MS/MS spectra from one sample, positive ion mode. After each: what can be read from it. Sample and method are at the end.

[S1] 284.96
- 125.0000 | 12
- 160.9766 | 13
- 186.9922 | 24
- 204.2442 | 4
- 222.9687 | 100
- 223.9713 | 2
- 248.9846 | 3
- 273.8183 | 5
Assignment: C6H12Cl3O4P, seen as [M+H]+. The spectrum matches Tris(2-chloroethyl) phosphate, O=P(OCCCl)(OCCCl)OCCCl (MSI level 2). (Organic acids and derivatives > Organic phosphoric acids and derivatives). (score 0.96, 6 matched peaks). tR 1202 s.
Peak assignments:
248.9846 C6H12Cl2O4P+ loss of HCl

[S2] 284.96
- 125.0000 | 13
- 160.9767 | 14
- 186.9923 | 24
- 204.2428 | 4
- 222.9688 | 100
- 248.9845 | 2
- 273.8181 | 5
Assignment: Level 2: Tris(2-chloroethyl) phosphate | C6H12Cl3O4P | [M+H]+ | ClCCOP(=O)(OCCCl)OCCCl. (Organic acids and derivatives / Organic phosphoric acids and derivatives). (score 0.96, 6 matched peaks). tR 1207 s.
Peak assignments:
248.9845 C6H12Cl2O4P+ loss of HCl

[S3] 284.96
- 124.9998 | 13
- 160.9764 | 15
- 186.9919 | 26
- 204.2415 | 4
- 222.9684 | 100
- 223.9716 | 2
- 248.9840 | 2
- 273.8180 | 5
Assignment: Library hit: Tris(2-chloroethyl) phosphate; C6H12Cl3O4P; [M+H]+; O=P(OCCCl)(OCCCl)OCCCl. Compound class: Organic acids and derivatives > Organic phosphoric acids and derivatives. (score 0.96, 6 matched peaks). tR 1213 s.
Peak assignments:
248.9840 C6H12Cl2O4P+ loss of HCl

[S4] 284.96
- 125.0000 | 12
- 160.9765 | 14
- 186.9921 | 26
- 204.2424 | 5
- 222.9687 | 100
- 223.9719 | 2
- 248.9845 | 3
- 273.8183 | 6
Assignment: Putatively Tris(2-chloroethyl) phosphate (C6H12Cl3O4P, [M+H]+): O=P(OCCCl)(OCCCl)OCCCl. (Organic acids and derivatives / Organic phosphoric acids and derivatives). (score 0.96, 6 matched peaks). tR 1218 s.
Peak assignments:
248.9845 C6H12Cl2O4P+ loss of HCl

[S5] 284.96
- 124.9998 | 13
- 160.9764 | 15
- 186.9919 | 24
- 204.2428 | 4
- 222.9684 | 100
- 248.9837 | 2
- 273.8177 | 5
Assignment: C6H12Cl3O4P, seen as [M+H]+. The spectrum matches Tris(2-chloroethyl) phosphate, O=P(OCCCl)(OCCCl)OCCCl (MSI level 2). Belongs to Organic acids and derivatives / Organic phosphoric acids and derivatives. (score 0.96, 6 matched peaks). tR 1223 s.
Peak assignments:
248.9837 C6H12Cl2O4P+ loss of HCl

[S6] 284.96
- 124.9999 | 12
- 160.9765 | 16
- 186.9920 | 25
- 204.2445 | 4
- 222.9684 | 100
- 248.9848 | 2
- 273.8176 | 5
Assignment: Putatively Tris(2-chloroethyl) phosphate (C6H12Cl3O4P, [M+H]+): O=P(OCCCl)(OCCCl)OCCCl Stereochemistry is not determined. Belongs to Organic phosphoric acids and derivatives. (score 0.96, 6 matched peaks). tR 1228 s.
Peak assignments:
248.9848 C6H12Cl2O4P+ loss of HCl

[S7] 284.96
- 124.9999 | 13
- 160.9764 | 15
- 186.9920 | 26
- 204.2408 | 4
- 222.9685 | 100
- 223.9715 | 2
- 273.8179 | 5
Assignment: [M+H]+, C6H12Cl3O4P, O=P(OCCCl)(OCCCl)OCCCl, Tris(2-chloroethyl) phosphate [level 2]. Class: Organic phosphoric acids and derivatives. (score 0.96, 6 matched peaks). tR 1236 s.

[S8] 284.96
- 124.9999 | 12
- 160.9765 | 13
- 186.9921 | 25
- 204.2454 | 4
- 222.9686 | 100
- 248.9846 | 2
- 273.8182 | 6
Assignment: [M+H]+ of Tris(2-chloroethyl) phosphate (C6H12Cl3O4P); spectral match. O=P(OCCCl)(OCCCl)OCCCl. (Organic phosphoric acids and derivatives). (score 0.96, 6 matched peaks). tR 1241 s.
Peak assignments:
248.9846 C6H12Cl2O4P+ loss of HCl

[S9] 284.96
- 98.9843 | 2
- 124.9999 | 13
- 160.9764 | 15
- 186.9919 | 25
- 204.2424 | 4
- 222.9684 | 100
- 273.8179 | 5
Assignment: Tris(2-chloroethyl) phosphate, C6H12Cl3O4P, [M+H]+, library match (level 2). SMILES O=P(OCCCl)(OCCCl)OCCCl. Class: Organic acids and derivatives > Organic phosphoric acids and derivatives. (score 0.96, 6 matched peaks). tR 1246 s.

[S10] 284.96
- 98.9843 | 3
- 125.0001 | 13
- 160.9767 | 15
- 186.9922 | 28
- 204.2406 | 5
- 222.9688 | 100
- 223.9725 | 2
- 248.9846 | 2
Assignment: C6H12Cl3O4P, seen as [M+H]+. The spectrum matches Tris(2-chloroethyl) phosphate, O=P(OCCCl)(OCCCl)OCCCl (MSI level 2). Belongs to Organic acids and derivatives > Organic phosphoric acids and derivatives. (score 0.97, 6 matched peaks). tR 1290 s.
Peak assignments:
248.9846 C6H12Cl2O4P+ loss of HCl

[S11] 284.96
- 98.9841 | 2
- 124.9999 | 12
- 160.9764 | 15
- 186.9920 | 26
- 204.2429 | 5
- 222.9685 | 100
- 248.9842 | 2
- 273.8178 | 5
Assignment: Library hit: Tris(2-chloroethyl) phosphate; C6H12Cl3O4P; [M+H]+; O=P(OCCCl)(OCCCl)OCCCl. Compound class: Organic acids and derivatives / Organic phosphoric acids and derivatives. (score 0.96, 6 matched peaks). tR 1303 s.
Peak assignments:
248.9842 C6H12Cl2O4P+ loss of HCl

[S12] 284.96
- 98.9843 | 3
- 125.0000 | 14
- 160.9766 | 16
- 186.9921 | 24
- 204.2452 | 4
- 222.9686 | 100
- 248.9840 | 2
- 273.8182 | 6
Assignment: [M+H]+ of Tris(2-chloroethyl) phosphate (C6H12Cl3O4P); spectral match. O=P(OCCCl)(OCCCl)OCCCl. Compound class: Organic acids and derivatives > Organic phosphoric acids and derivatives. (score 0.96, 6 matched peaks). tR 1308 s.
Peak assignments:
248.9840 C6H12Cl2O4P+ loss of HCl

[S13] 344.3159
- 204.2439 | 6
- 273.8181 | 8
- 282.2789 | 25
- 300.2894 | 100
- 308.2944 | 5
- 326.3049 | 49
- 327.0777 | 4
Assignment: Unknown. tR 1318 s.

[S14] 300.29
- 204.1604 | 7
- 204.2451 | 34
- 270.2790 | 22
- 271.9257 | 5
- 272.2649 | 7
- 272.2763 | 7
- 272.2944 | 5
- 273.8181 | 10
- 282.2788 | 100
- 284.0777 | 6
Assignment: No annotation. tR 1319 s.

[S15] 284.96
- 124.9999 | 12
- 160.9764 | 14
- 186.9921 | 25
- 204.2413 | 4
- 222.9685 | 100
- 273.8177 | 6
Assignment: Level 2: Tris(2-chloroethyl) phosphate | C6H12Cl3O4P | [M+H]+ | O=P(OCCCl)(OCCCl)OCCCl. (Organic acids and derivatives / Organic phosphoric acids and derivatives). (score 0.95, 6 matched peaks). tR 1328 s.

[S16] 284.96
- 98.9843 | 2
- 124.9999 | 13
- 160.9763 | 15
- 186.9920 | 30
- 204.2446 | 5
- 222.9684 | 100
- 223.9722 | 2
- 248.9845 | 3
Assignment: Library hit: Tris(2-chloroethyl) phosphate; C6H12Cl3O4P; [M+H]+; O=P(OCCCl)(OCCCl)OCCCl. Class: Organic acids and derivatives / Organic phosphoric acids and derivatives. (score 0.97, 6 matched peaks). tR 1335 s.
Peak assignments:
248.9845 C6H12Cl2O4P+ loss of HCl

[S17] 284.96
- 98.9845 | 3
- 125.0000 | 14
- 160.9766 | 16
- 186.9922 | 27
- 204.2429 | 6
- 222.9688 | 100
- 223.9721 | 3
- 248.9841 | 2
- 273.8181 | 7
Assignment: [M+H]+, C6H12Cl3O4P, O=P(OCCCl)(OCCCl)OCCCl, Tris(2-chloroethyl) phosphate [level 2]. (Organic phosphoric acids and derivatives). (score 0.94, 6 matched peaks). tR 1391 s.
Peak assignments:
248.9841 C6H12Cl2O4P+ loss of HCl

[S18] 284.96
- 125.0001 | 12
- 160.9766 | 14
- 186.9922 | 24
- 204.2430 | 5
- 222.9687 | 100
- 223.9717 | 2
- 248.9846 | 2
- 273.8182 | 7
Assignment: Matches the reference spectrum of Tris(2-chloroethyl) phosphate. Formula C6H12Cl3O4P, ion [M+H]+, structure O=P(OCCCl)(OCCCl)OCCCl. (Organic phosphoric acids and derivatives). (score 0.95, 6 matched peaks). tR 1396 s.
Peak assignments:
248.9846 C6H12Cl2O4P+ loss of HCl

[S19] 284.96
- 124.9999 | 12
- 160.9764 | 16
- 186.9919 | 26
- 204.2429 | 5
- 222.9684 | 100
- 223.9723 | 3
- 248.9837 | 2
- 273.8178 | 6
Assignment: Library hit: Tris(2-chloroethyl) phosphate; C6H12Cl3O4P; [M+H]+; O=P(OCCCl)(OCCCl)OCCCl. (Organic acids and derivatives / Organic phosphoric acids and derivatives). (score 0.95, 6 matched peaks). tR 1401 s.
Peak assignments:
248.9837 C6H12Cl2O4P+ loss of HCl

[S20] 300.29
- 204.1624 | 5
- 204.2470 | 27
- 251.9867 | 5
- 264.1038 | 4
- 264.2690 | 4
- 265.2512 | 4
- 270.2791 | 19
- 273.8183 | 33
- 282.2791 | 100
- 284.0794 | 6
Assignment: Unknown. tR 1435 s.

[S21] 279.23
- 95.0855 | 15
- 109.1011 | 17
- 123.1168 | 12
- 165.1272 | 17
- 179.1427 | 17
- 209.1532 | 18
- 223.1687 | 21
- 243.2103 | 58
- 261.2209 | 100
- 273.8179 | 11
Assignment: [M+H]+ of FA 18:3, C18H30O2; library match, given at the level the spectrum supports. Class: fatty acid. tR 1479 s.
Peak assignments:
95.0855 C7H11+
109.1011 C8H13+
123.1168 C9H15+
165.1272 C11H17O+
179.1427 C12H19O+
209.1532 C13H21O2+ loss of C5H10
223.1687 C14H23O2+ loss of C4H8
243.2103 C18H27+ loss of 2 H2O
261.2209 C18H29O+ loss of H2O

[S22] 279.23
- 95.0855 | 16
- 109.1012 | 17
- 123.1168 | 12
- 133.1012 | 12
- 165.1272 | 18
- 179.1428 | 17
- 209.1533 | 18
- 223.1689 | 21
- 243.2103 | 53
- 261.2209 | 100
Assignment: [M+H]+ of FA 18:3, C18H30O2; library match, given at the level the spectrum supports. Belongs to fatty acid. tR 1484 s.
Peak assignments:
95.0855 C7H11+
109.1012 C8H13+
123.1168 C9H15+
133.1012 C10H13+
165.1272 C11H17O+
179.1428 C12H19O+
209.1533 C13H21O2+ loss of C5H10
223.1689 C14H23O2+ loss of C4H8
243.2103 C18H27+ loss of 2 H2O
261.2209 C18H29O+ loss of H2O

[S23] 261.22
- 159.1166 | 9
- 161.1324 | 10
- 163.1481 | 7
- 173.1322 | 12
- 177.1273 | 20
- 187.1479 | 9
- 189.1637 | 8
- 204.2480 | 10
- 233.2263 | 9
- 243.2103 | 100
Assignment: No annotation. tR 1527 s.

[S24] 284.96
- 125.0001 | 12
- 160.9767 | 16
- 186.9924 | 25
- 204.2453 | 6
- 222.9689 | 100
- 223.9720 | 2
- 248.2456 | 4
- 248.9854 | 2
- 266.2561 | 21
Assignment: Neutral formula C6H12Cl3O4P ([M+H]+); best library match Tris(2-chloroethyl) phosphate, SMILES O=P(OCCCl)(OCCCl)OCCCl. Isomers are not excluded. (Organic phosphoric acids and derivatives). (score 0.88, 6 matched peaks). tR 1576 s.

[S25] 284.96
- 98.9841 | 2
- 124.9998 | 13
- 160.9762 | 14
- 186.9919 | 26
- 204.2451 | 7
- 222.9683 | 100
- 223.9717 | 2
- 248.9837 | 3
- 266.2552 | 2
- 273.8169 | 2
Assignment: Neutral formula C6H12Cl3O4P ([M+H]+); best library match Tris(2-chloroethyl) phosphate, SMILES O=P(OCCCl)(OCCCl)OCCCl. Class: Organic acids and derivatives > Organic phosphoric acids and derivatives. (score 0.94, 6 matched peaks). tR 1584 s.
Peak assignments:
248.9837 C6H12Cl2O4P+ loss of HCl

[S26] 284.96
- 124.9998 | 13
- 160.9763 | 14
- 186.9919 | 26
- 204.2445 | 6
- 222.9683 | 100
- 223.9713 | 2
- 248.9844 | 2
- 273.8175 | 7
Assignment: [M+H]+, C6H12Cl3O4P, O=P(OCCCl)(OCCCl)OCCCl, Tris(2-chloroethyl) phosphate [level 2]. Compound class: Organic acids and derivatives > Organic phosphoric acids and derivatives. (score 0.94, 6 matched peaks). tR 1589 s.
Peak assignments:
248.9844 C6H12Cl2O4P+ loss of HCl

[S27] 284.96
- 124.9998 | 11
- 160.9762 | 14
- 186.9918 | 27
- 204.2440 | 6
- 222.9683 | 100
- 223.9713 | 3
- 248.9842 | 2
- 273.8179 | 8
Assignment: Tris(2-chloroethyl) phosphate, C6H12Cl3O4P, [M+H]+, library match (level 2). SMILES O=P(OCCCl)(OCCCl)OCCCl. Compound class: Organic acids and derivatives > Organic phosphoric acids and derivatives. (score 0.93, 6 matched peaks). tR 1596 s.
Peak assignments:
248.9842 C6H12Cl2O4P+ loss of HCl

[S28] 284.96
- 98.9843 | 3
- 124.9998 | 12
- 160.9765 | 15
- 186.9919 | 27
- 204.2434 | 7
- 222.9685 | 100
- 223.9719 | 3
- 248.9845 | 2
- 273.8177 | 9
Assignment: C6H12Cl3O4P, seen as [M+H]+. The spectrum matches Tris(2-chloroethyl) phosphate, O=P(OCCCl)(OCCCl)OCCCl (MSI level 2). (Organic acids and derivatives / Organic phosphoric acids and derivatives). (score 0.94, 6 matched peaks). tR 1609 s.
Peak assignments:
248.9845 C6H12Cl2O4P+ loss of HCl

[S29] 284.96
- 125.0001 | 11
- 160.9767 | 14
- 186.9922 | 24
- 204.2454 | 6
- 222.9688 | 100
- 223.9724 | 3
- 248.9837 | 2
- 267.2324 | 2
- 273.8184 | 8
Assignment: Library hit: Tris(2-chloroethyl) phosphate; C6H12Cl3O4P; [M+H]+; O=P(OCCCl)(OCCCl)OCCCl. (Organic acids and derivatives > Organic phosphoric acids and derivatives). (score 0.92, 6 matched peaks). tR 1631 s.
Peak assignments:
248.9837 C6H12Cl2O4P+ loss of HCl

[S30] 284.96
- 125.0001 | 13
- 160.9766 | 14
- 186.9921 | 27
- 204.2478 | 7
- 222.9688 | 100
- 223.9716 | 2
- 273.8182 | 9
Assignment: C6H12Cl3O4P, seen as [M+H]+. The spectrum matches Tris(2-chloroethyl) phosphate, O=P(OCCCl)(OCCCl)OCCCl (MSI level 2). Belongs to Organic phosphoric acids and derivatives. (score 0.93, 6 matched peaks). tR 1636 s.

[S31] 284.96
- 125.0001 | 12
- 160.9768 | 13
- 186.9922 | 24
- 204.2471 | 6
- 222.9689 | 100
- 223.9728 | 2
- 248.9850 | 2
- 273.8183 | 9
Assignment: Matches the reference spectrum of Tris(2-chloroethyl) phosphate. Formula C6H12Cl3O4P, ion [M+H]+, structure O=P(OCCCl)(OCCCl)OCCCl. (Organic phosphoric acids and derivatives). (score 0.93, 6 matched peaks). tR 1641 s.
Peak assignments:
248.9850 C6H12Cl2O4P+ loss of HCl

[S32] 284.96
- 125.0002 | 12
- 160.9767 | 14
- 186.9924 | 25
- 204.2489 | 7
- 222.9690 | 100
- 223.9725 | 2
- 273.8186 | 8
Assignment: [M+H]+, C6H12Cl3O4P, C(CCl)OP(=O)(OCCCl)OCCCl, Tris(2-chloroethyl) phosphate [level 2]. Class: Organic acids and derivatives > Organic phosphoric acids and derivatives. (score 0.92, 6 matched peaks). tR 1646 s.

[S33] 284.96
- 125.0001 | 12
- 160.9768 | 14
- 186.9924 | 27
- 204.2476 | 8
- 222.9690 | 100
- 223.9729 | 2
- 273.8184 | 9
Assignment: [M+H]+, C6H12Cl3O4P, O=P(OCCCl)(OCCCl)OCCCl, Tris(2-chloroethyl) phosphate [level 2]. Belongs to Organic phosphoric acids and derivatives. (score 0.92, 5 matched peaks). tR 1657 s.

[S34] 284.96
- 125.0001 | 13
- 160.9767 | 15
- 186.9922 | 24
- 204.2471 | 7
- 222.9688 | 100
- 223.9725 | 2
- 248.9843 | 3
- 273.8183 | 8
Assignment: Putatively Tris(2-chloroethyl) phosphate (C6H12Cl3O4P, [M+H]+): O=P(OCCCl)(OCCCl)OCCCl. Belongs to Organic acids and derivatives / Organic phosphoric acids and derivatives. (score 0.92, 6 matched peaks). tR 1662 s.
Peak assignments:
248.9843 C6H12Cl2O4P+ loss of HCl

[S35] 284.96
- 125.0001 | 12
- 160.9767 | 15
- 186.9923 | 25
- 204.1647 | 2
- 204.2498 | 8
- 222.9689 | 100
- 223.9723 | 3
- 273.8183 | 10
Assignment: [M+H]+ of Tris(2-chloroethyl) phosphate (C6H12Cl3O4P); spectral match. O=P(OCCCl)(OCCCl)OCCCl. Class: Organic phosphoric acids and derivatives. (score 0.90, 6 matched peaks). tR 1667 s.

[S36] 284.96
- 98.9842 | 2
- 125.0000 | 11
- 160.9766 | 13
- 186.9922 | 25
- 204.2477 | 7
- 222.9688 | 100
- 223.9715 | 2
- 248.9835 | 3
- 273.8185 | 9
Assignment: Tris(2-chloroethyl) phosphate, C6H12Cl3O4P, [M+H]+, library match (level 2). SMILES O=P(OCCCl)(OCCCl)OCCCl. (Organic acids and derivatives / Organic phosphoric acids and derivatives). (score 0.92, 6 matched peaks). tR 1672 s.
Peak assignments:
248.9835 C6H12Cl2O4P+ loss of HCl

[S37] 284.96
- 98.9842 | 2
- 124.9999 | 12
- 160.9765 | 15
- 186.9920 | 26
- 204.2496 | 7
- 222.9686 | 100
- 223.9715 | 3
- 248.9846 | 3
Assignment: Neutral formula C6H12Cl3O4P ([M+H]+); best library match Tris(2-chloroethyl) phosphate, SMILES ClCCOP(=O)(OCCCl)OCCCl. Compound class: Organic acids and derivatives > Organic phosphoric acids and derivatives. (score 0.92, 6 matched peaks). tR 1677 s.
Peak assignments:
248.9846 C6H12Cl2O4P+ loss of HCl

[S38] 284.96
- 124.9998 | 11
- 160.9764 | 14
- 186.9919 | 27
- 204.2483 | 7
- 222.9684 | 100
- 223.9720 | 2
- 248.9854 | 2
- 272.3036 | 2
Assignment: Tris(2-chloroethyl) phosphate, C6H12Cl3O4P, [M+H]+, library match (level 2). SMILES O=P(OCCCl)(OCCCl)OCCCl. (Organic acids and derivatives / Organic phosphoric acids and derivatives). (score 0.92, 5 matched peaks). tR 1696 s.

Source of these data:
Mass spectrometer: LTQ Orbitrap
Run type: medium control
Method: LTQ Orbitrap positive mode
Medium: ISP-2 broth with sea salt
Data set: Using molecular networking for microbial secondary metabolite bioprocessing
Tags: Actinomycetes, Bacillus
